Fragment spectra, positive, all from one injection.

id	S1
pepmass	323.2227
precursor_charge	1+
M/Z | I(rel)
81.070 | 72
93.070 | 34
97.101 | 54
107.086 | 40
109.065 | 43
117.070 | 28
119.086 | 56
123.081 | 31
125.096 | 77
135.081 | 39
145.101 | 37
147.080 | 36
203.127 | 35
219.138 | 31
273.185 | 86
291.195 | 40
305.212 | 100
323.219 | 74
Not annotated. Eluted at 274 s.

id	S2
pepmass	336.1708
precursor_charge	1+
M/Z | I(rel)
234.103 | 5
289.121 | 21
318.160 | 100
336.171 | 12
Likely formula C20H21N3O2 ([M+H]+, ion C20H22N3O2+). Eluted at 258 s.
Peaks:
234.103 C15H12N3+
289.121 C18H15N3O+•
318.160 C20H20N3O+ (loss of H2O)
336.171 C20H22N3O2+ precursor

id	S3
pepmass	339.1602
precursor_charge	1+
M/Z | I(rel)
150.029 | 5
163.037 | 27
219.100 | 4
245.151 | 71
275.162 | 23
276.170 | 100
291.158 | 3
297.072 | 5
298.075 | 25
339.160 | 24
Unknown. Eluted at 252 s.

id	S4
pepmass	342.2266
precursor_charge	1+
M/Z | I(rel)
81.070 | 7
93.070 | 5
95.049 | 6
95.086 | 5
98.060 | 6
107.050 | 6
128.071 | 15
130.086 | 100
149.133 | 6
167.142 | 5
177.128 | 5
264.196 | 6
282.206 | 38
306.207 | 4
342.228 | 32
Composition C18H32NO5+; not identified further. Class: Carboxylic acids and derivatives. Eluted at 268 s.
Peaks:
81.070 C6H9+
93.070 C7H9+
95.049 C6H7O+
95.086 C7H11+
98.060 C5H8NO+
107.050 C7H7O+
128.071 C6H10NO2+
130.086 C6H12NO2+
149.133 C11H17+
167.142 C11H19O+
177.128 C12H17O+
264.196 C16H26NO2+ (loss of C2H6O3)
282.206 C16H28NO3+ (loss of C2H4O2)
306.207 C18H28NO3+ (loss of 2 H2O)
342.228 C18H32NO5+ precursor

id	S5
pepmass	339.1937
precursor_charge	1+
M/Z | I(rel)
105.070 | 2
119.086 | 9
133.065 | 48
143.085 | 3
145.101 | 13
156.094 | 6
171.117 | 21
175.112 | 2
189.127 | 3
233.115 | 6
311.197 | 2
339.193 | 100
Composition C20H28NaO3+; not identified further. Class: Prenol lipids. This ion alone may not settle the call. Eluted at 273 s.
Peaks:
119.086 C9H11+
133.065 C9H9O+
143.085 C11H11+
145.101 C11H13+
156.094 C12H12+•
171.117 C13H15+
175.112 C12H15O+
189.127 C13H17O+
233.115 C12H18NaO3+
339.193 C20H28NaO3+ precursor

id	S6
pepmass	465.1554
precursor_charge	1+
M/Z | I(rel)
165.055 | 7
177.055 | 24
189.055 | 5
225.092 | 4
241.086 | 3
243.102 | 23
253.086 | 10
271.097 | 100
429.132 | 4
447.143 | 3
Ion formula probably C26H25O8+. Eluted at 281 s.
Peaks:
165.055 C9H9O3+
177.055 C10H9O3+
189.055 C11H9O3+
243.102 C15H15O3+
253.086 C16H13O3+
271.097 C16H15O4+
429.132 C26H21O6+ (loss of 2 H2O)

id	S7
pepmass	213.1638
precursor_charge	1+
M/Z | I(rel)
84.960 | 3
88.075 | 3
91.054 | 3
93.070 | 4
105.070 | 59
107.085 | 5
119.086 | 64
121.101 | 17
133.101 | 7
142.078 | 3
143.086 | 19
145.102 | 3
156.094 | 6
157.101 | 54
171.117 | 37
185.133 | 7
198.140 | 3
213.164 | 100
Composition C16H21+; not identified further. Eluted at 256 s.
Peaks:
91.054 C7H7+
93.070 C7H9+
105.070 C8H9+
107.085 C8H11+
119.086 C9H11+ (loss of C7H10)
121.101 C9H13+ (loss of C7H8)
133.101 C10H13+ (loss of C6H8)
143.086 C11H11+ (loss of C5H10)
145.102 C11H13+ (loss of C5H8)
157.101 C12H13+ (loss of C4H8)
171.117 C13H15+ (loss of C3H6)
185.133 C14H17+ (loss of C2H4)
213.164 C16H21+ precursor

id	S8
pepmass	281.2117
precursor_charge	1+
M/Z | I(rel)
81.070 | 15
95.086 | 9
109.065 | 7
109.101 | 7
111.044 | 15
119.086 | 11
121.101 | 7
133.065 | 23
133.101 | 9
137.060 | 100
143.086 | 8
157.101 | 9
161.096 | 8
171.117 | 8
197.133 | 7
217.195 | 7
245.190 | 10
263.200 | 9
Composition C17H29O3+; not identified further. Eluted at 288 s.
Peaks:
81.070 C6H9+
95.086 C7H11+
109.065 C7H9O+
109.101 C8H13+
111.044 C6H7O2+
119.086 C9H11+
121.101 C9H13+
133.065 C9H9O+
133.101 C10H13+
137.060 C8H9O2+
143.086 C11H11+
197.133 C15H17+ (loss of C2H12O3)
217.195 C16H25+ (loss of CH2O2 + H2O)
245.190 C17H25O+ (loss of 2 H2O)
263.200 C17H27O2+ (loss of H2O)

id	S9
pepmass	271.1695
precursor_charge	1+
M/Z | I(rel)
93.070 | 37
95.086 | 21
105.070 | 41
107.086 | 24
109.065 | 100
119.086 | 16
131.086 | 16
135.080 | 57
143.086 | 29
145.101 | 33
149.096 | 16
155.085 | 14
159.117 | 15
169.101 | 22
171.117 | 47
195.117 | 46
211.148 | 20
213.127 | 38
Composition C18H23O2+; not identified further. Eluted at 277 s.
Peaks:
93.070 C7H9+
95.086 C7H11+
105.070 C8H9+
107.086 C8H11+
109.065 C7H9O+
119.086 C9H11+
131.086 C10H11+
135.080 C9H11O+
143.086 C11H11+
145.101 C11H13+
149.096 C10H13O+
155.085 C12H11+
159.117 C12H15+
169.101 C13H13+
171.117 C13H15+
195.117 C15H15+ (loss of C3H8O2)
211.148 C16H19+ (loss of C2H4O2)
213.127 C15H17O+ (loss of C3H6O)

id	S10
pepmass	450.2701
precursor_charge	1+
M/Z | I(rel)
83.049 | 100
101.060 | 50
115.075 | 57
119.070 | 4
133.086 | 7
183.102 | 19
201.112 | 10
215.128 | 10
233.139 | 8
Likely formula C21H36O9 ([M+NH4]+, ion C21H40NO9+). Class: Carboxylic acids and derivatives. Eluted at 275 s.
Peaks:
83.049 C5H7O+
101.060 C5H9O2+
115.075 C6H11O2+
133.086 C6H13O3+
183.102 C10H15O3+
201.112 C10H17O4+
215.128 C11H19O4+
233.139 C11H21O5+

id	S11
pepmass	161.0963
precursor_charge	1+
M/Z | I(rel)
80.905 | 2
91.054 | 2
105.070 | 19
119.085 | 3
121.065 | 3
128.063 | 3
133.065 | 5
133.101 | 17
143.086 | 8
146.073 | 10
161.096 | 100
Composition C11H13O+; not identified further. Eluted at 282 s.
Peaks:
91.054 C7H7+ (loss of C4H6O)
105.070 C8H9+ (loss of C3H4O)
119.085 C9H11+ (loss of C2H2O)
121.065 C8H9O+ (loss of C3H4)
128.063 C10H8+•
133.065 C9H9O+ (loss of C2H4)
133.101 C10H13+ (loss of CO)
143.086 C11H11+ (loss of H2O)
146.073 C10H10O+•
161.096 C11H13O+ precursor

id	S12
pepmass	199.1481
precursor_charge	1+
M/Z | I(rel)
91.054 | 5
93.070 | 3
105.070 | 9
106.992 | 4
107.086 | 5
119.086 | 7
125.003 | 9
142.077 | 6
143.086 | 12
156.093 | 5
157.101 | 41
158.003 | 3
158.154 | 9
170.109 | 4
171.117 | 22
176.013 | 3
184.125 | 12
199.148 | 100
Composition C15H19+; not identified further. Eluted at 257 s.
Peaks:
91.054 C7H7+
93.070 C7H9+
105.070 C8H9+ (loss of C7H10)
107.086 C8H11+ (loss of C7H8)
119.086 C9H11+ (loss of C6H8)
142.077 C11H10+•
143.086 C11H11+ (loss of C4H8)
156.093 C12H12+•
157.101 C12H13+ (loss of C3H6)
170.109 C13H14+•
171.117 C13H15+ (loss of C2H4)
184.125 C14H16+•
199.148 C15H19+ precursor

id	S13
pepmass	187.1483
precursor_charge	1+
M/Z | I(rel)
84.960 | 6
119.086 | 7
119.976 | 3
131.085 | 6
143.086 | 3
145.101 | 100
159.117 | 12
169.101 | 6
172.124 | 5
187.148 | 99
Composition C14H19+; not identified further. Eluted at 257 s.
Peaks:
119.086 C9H11+ (loss of C5H8)
131.085 C10H11+ (loss of C4H8)
145.101 C11H13+ (loss of C3H6)
159.117 C12H15+ (loss of C2H4)
187.148 C14H19+ precursor

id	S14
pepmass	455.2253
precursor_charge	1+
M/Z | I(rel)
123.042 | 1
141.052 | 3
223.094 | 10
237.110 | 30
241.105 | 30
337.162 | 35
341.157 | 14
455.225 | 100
Likely formula C21H36O9 ([M+Na]+, ion C21H36NaO9+). Eluted at 275 s.
Peaks:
141.052 C5H10NaO3+
223.094 C10H16NaO4+
237.110 C11H18NaO4+
241.105 C10H18NaO5+
337.162 C16H26NaO6+
341.157 C15H26NaO7+
455.225 C21H36NaO9+ precursor

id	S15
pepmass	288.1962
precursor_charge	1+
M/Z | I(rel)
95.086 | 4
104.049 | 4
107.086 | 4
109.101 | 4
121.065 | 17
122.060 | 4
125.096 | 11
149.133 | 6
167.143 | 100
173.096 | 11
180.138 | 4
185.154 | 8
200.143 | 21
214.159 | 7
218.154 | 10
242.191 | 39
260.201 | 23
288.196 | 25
Composition C18H26NO2+; not identified further. Eluted at 277 s.
Peaks:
104.049 C7H6N+
107.086 C8H11+
121.065 C8H9O+
122.060 C7H8NO+
125.096 C8H13O+
149.133 C11H17+
167.143 C11H19O+
173.096 C12H13O+
185.154 C11H21O2+
200.143 C14H18N+ (loss of C4H8O2)
214.159 C15H20N+ (loss of C3H6O2)
218.154 C14H20NO+ (loss of C4H6O)
242.191 C17H24N+ (loss of CH2O2)
260.201 C17H26NO+ (loss of CO)
288.196 C18H26NO2+ precursor

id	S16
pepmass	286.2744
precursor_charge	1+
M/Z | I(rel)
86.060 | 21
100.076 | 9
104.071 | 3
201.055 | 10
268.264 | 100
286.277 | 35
Likely formula C17H35NO2 ([M+H]+, ion C17H36NO2+). Eluted at 261 s.
Peaks:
86.060 C4H8NO+
100.076 C5H10NO+
268.264 C17H34NO+ (loss of H2O)
286.277 C17H36NO2+ precursor

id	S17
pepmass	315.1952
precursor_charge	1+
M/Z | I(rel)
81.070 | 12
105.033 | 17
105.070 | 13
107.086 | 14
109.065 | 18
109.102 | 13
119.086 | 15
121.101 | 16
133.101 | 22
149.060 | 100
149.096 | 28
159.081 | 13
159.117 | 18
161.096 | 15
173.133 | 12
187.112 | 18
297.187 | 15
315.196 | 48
Composition C20H27O3+; not identified further. Eluted at 261 s.
Peaks:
81.070 C6H9+
105.033 C7H5O+
105.070 C8H9+
107.086 C8H11+
109.065 C7H9O+
109.102 C8H13+
119.086 C9H11+
121.101 C9H13+
133.101 C10H13+
149.060 C9H9O2+
149.096 C10H13O+
159.081 C11H11O+
159.117 C12H15+
161.096 C11H13O+
173.133 C13H17+
187.112 C13H15O+
315.196 C20H27O3+ precursor

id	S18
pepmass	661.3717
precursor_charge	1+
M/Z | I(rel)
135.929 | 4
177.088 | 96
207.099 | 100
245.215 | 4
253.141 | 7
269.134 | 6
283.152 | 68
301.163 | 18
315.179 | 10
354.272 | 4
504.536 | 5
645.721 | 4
No confident match or formula. Eluted at 256 s.

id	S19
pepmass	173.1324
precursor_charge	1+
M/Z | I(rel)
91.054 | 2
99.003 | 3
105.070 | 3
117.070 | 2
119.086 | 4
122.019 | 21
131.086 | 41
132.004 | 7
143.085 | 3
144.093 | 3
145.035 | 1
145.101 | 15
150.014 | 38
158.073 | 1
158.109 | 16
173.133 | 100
Composition C13H17+; not identified further. Eluted at 257 s.
Peaks:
91.054 C7H7+ (loss of C6H10)
105.070 C8H9+ (loss of C5H8)
119.086 C9H11+ (loss of C4H6)
131.086 C10H11+ (loss of C3H6)
143.085 C11H11+ (loss of C2H6)
145.101 C11H13+ (loss of C2H4)
158.109 C12H14+•
173.133 C13H17+ precursor
Possible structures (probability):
4,6,7-trimethyl-1,2,3,4-tetrahydronaphthalen-1-ol, Cc1cc2c(cc1C)C(O)CCC2C as [M+H-H2O]+, p=0.05
2,2,4,7-tetramethyl-1,3-dihydroinden-1-ol, Cc1ccc(C)c2c1CC(C)(C)C2O as [M+H-H2O]+, p=0.04
1,1,6-Trimethyl-1,2-dihydronaphthalene, Cc1ccc2c(c1)C=CCC2(C)C as [M+H]+, p=0.03
something else, p=0.88

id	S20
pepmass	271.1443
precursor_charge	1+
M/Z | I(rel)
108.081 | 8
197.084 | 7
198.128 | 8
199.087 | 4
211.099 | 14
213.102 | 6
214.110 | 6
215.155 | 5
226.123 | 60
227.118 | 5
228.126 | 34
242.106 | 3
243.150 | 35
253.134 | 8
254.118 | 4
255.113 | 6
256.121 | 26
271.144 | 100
Likely formula C16H18N2O2 ([M+H]+, ion C16H19N2O2+). Eluted at 254 s.
Peaks:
108.081 C7H10N+
197.084 C13H11NO+•
198.128 C14H16N+ (loss of C2H3NO2)
199.087 C12H11N2O+ (loss of C4H8O)
211.099 C14H13NO+•
213.102 C13H13N2O+ (loss of C3H6O)
214.110 C13H14N2O+•
215.155 C14H19N2+ (loss of C2O2)
226.123 C15H16NO+ (loss of CH3NO)
227.118 C14H15N2O+ (loss of C2H4O)
228.126 C14H16N2O+•
243.150 C15H19N2O+ (loss of CO)
253.134 C16H17N2O+ (loss of H2O)
254.118 C16H16NO2+ (loss of NH3)
255.113 C15H15N2O2+ (loss of CH4)
256.121 C15H16N2O2+•
271.144 C16H19N2O2+ precursor

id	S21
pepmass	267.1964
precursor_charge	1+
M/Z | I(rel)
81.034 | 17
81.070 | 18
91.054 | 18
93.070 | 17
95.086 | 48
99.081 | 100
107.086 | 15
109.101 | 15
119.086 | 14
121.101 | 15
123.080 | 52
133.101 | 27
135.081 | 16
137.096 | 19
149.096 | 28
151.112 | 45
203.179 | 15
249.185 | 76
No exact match. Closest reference: FA 18:2;O ([M+H]+ 297.2424), shifted by -30.0470 (-C2H6). Formula C16H26O3, [M+H]+. The formula is firmer than the structure. Eluted at 281 s.
Peaks:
81.034 C5H5O+
81.070 C6H9+
91.054 C7H7+
93.070 C7H9+
95.086 C7H11+
99.081 C6H11O+
107.086 C8H11+
109.101 C8H13+
119.086 C9H11+
121.101 C9H13+
123.080 C8H11O+
133.101 C10H13+
135.081 C9H11O+
137.096 C9H13O+
149.096 C10H13O+
151.112 C10H15O+
203.179 C15H23+ (loss of CH2O2 + H2O)
249.185 C16H25O2+ (loss of H2O)

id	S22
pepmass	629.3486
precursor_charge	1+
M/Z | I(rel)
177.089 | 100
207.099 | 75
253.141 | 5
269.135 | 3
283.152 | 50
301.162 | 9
Unassigned. Eluted at 254 s.

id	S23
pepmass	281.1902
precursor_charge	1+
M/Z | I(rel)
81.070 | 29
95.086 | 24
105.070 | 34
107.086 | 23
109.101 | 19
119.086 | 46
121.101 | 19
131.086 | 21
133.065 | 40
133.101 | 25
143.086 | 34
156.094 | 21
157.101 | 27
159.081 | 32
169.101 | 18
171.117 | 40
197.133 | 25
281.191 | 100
Composition C20H25O+; not identified further. Eluted at 283 s.
Peaks:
81.070 C6H9+
95.086 C7H11+
105.070 C8H9+
107.086 C8H11+
109.101 C8H13+
119.086 C9H11+
121.101 C9H13+
131.086 C10H11+
133.065 C9H9O+
133.101 C10H13+
143.086 C11H11+
156.094 C12H12+•
157.101 C12H13+
159.081 C11H11O+
169.101 C13H13+
171.117 C13H15+
197.133 C15H17+ (loss of C5H8O)
281.191 C20H25O+ precursor

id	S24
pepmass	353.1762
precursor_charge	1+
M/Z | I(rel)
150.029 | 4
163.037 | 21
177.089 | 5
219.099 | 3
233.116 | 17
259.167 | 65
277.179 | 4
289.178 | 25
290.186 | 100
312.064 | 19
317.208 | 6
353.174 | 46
Unassigned. Eluted at 264 s.

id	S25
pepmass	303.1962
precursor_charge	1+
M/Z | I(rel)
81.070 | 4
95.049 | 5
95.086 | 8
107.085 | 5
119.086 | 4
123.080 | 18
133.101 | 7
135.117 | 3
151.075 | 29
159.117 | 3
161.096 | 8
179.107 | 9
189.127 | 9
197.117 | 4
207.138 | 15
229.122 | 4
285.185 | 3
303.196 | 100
Composition C19H27O3+; not identified further. Eluted at 278 s.
Peaks:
81.070 C6H9+
95.049 C6H7O+
95.086 C7H11+
107.085 C8H11+
119.086 C9H11+
123.080 C8H11O+
133.101 C10H13+
135.117 C10H15+
151.075 C9H11O2+
159.117 C12H15+
161.096 C11H13O+
179.107 C11H15O2+
189.127 C13H17O+
197.117 C11H17O3+
207.138 C13H19O2+ (loss of C6H8O)
229.122 C15H17O2+ (loss of C4H10O)
285.185 C19H25O2+ (loss of H2O)
303.196 C19H27O3+ precursor

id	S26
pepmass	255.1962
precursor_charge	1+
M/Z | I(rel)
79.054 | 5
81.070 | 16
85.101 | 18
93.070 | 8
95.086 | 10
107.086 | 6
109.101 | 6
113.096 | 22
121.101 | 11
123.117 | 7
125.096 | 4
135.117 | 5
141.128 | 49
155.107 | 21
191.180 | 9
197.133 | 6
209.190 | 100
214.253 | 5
Composition C15H27O3+; not identified further. Eluted at 279 s.
Peaks:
79.054 C6H7+
81.070 C6H9+
85.101 C6H13+
93.070 C7H9+
95.086 C7H11+
107.086 C8H11+
109.101 C8H13+
113.096 C7H13O+
121.101 C9H13+
123.117 C9H15+
135.117 C10H15+
141.128 C9H17O+
155.107 C9H15O2+
191.180 C14H23+ (loss of CH2O2 + H2O)
209.190 C14H25O+ (loss of CH2O2)

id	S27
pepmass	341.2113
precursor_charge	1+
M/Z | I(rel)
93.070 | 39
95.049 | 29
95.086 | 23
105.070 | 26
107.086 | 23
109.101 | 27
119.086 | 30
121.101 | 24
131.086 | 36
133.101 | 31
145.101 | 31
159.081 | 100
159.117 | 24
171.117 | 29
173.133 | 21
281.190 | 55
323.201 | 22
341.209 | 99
No annotation. Eluted at 287 s.

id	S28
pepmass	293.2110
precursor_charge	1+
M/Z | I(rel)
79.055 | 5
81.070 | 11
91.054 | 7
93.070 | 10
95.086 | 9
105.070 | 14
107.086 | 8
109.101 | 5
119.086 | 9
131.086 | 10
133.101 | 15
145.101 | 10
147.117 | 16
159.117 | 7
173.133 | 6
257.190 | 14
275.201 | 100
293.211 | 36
Likely formula C18H28O3 ([M+H]+, ion C18H29O3+). Eluted at 280 s.
Peaks:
79.055 C6H7+
81.070 C6H9+
91.054 C7H7+
93.070 C7H9+
95.086 C7H11+
105.070 C8H9+
107.086 C8H11+
109.101 C8H13+
119.086 C9H11+
131.086 C10H11+
133.101 C10H13+
145.101 C11H13+
147.117 C11H15+
159.117 C12H15+
173.133 C13H17+
257.190 C18H25O+ (loss of 2 H2O)
275.201 C18H27O2+ (loss of H2O)
293.211 C18H29O3+ precursor
Possible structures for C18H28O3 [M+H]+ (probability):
10-OPDA, CCC=CCC1C=CC(=O)C1CCCCCCCC(=O)O, p=0.11
8-[3-oxo-2-[(E)-pent-2-enyl]cyclopenten-1-yl]octanoic acid, CCC=CCC1=C(CCCCCCCC(=O)O)CCC1=O, p=0.11
something else, p=0.78

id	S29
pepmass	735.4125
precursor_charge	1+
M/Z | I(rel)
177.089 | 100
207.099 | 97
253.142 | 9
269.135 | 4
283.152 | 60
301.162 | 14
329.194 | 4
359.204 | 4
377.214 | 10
No confident match or formula. Eluted at 270 s.

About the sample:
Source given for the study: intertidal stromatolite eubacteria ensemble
MS platform: Q Exactive
Study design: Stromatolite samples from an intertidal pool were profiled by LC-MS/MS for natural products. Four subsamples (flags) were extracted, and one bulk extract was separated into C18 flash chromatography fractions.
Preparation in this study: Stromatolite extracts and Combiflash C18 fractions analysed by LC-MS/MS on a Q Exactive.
Setting: intertidal pool
Data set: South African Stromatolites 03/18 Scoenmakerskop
